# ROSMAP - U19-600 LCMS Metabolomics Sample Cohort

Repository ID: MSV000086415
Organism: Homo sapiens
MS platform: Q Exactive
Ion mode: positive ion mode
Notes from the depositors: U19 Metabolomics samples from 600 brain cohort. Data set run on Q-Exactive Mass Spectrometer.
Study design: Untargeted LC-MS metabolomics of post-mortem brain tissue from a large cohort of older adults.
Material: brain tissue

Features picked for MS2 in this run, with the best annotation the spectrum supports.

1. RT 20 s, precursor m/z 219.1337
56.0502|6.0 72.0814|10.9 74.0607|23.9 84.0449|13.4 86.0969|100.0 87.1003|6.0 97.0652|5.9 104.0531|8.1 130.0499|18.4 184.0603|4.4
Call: Level 3: related to the [M+H]+ ion of gamma-Glutamyl-2-aminobutyric acid, CCC(NC(=O)CCC(N)C(=O)O)C(=O)O, with +H2 -O (-13.9793 Da). Ion C9H19N2O4+, neutral C9H18N2O4. The formula is firmer than the structure.
Annotated peaks: 130.0499 C5H8NO3+ (C4H11NO lost); 86.0969 C5H12N+; 84.0449 C4H6NO+; 74.0607 C3H8NO+; 72.0814 C4H10N+; 56.0502 C3H6N+

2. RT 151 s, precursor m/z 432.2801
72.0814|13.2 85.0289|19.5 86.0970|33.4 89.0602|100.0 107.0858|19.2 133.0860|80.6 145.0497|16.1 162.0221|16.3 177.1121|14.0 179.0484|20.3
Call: Composition C18H42NO10+; not identified further. Likely class: Organooxygen compounds. Estimated probability 1.00.
Annotated peaks: 177.1121 C8H17O4+; 145.0497 C6H9O4+; 133.0860 C6H13O3+; 107.0858 C8H11+; 89.0602 C4H9O2+; 85.0289 C4H5O2+

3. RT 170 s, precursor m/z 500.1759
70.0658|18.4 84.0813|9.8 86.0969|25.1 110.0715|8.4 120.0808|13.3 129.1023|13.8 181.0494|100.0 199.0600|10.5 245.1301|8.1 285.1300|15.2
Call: Composition C22H30NO12+; not identified further. Likely class: Tannins. Estimated probability 1.00.
Annotated peaks: 199.0600 C9H11O5+; 181.0494 C9H9O4+

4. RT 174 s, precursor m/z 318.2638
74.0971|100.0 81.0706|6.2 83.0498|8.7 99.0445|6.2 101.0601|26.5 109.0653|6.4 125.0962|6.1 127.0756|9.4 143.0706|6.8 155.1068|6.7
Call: Composition C17H36NO4+; not identified further. Estimated probability 0.93.
Annotated peaks: 155.1068 C9H15O2+; 143.0706 C7H11O3+; 127.0756 C7H11O2+; 125.0962 C8H13O+; 109.0653 C7H9O+; 101.0601 C5H9O2+; 99.0445 C5H7O2+; 83.0498 C5H7O+; 81.0706 C6H9+; 74.0971 C4H12N+

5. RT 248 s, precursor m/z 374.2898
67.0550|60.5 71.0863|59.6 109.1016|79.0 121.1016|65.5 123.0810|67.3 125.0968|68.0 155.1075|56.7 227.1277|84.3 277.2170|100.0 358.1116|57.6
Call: Composition C20H40NO5+; not identified further. Estimated probability 0.92.
Annotated peaks: 277.2170 C18H29O2+ (C2H11NO3 lost); 155.1075 C9H15O2+; 125.0968 C8H13O+; 123.0810 C8H11O+; 121.1016 C9H13+; 109.1016 C8H13+; 71.0863 C5H11+; 67.0550 C5H7+

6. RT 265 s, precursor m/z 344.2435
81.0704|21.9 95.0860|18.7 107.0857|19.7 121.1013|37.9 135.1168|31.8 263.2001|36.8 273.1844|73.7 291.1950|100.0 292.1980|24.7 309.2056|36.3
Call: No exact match. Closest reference: alprostadil, CCCCCC(O)C=CC1C(O)CC(=O)C1CCCCCCC(=O)O ([M+NH4]+ 372.2744), shifted by -28.0313 (-C2H4). That gives C18H30O5 ([M+NH4]+). The link is tentative.
Annotated peaks: 309.2056 C18H29O4+ (H2O + NH3 lost); 291.1950 C18H27O3+ (2 H2O + NH3 lost); 273.1844 C18H25O2+ (H9NO3 lost); 263.2001 C17H27O2+ (CH7NO3 lost); 135.1168 C10H15+; 121.1013 C9H13+; 107.0857 C8H11+; 95.0860 C7H11+; 81.0704 C6H9+

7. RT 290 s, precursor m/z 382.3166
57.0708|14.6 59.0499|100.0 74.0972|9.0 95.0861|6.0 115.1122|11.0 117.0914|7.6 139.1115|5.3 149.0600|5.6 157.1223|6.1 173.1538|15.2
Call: Ion C19H44NO6+, likely [M+NH4]+ of C19H40O6; structure open. Estimated probability 0.96.
Chance of each structure for C19H40O6 [M+NH4]+: 5,8,11,14-tetramethyl-4,7,10,13,16-pentaoxaicosan-2-ol, CCCCOCC(C)OCC(C)OCC(C)OCC(C)OCC(C)O 0.16; CCCCOC(C)COC(C)COC(C)COC(C)COC(C)CO 0.14; CC(C)COC(C)COC(C)COC(C)COC(C)COC(C)CO 0.04; none of these 0.66
Annotated peaks: 173.1538 C10H21O2+; 157.1223 C9H17O2+; 139.1115 C9H15O+; 117.0914 C6H13O2+; 115.1122 C7H15O+; 95.0861 C7H11+; 59.0499 C3H7O+; 57.0708 C4H9+

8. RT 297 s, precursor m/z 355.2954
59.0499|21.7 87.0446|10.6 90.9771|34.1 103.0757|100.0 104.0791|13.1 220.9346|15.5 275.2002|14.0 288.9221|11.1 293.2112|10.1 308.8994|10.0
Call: Composition C20H39N2O3+; not identified further. Another ion of the same compound would help confirm this. Estimated probability 0.93.
Annotated peaks: 103.0757 C5H11O2+; 87.0446 C4H7O2+; 59.0499 C3H7O+

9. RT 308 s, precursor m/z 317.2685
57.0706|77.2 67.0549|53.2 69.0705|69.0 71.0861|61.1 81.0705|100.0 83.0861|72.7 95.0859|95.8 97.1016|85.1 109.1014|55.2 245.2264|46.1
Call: Formula C18H36O4, ion [M+H]+. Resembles 9,10-Dihydroxystearic acid (CCCCCCCCC(O)C(O)CCCCCCCC(=O)O) but not peak for peak; possibly an isomer. In shorthand, FA 18:0;O2. Branching and double-bond position are not determined by this spectrum.
Annotated peaks: 109.1014 C8H13+; 97.1016 C7H13+; 95.0859 C7H11+; 83.0861 C6H11+; 81.0705 C6H9+; 71.0861 C5H11+; 69.0705 C5H9+; 67.0549 C5H7+; 57.0706 C4H9+

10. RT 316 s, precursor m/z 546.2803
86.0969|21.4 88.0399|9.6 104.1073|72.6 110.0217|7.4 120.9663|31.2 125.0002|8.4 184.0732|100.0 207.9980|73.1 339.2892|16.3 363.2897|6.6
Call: Composition C24H46NNaO9P+; not identified further. Likely class: Glycerophospholipids. Another ion of the same compound would help confirm this. Estimated probability 0.96.
Annotated peaks: 363.2897 C23H39O3+; 339.2892 C21H39O3+; 207.9980 C3H8NNaO6P+; 110.0217 C3H5NNaO2+; 104.1073 C5H14NO+; 88.0399 C3H6NO2+; 86.0969 C5H12N+
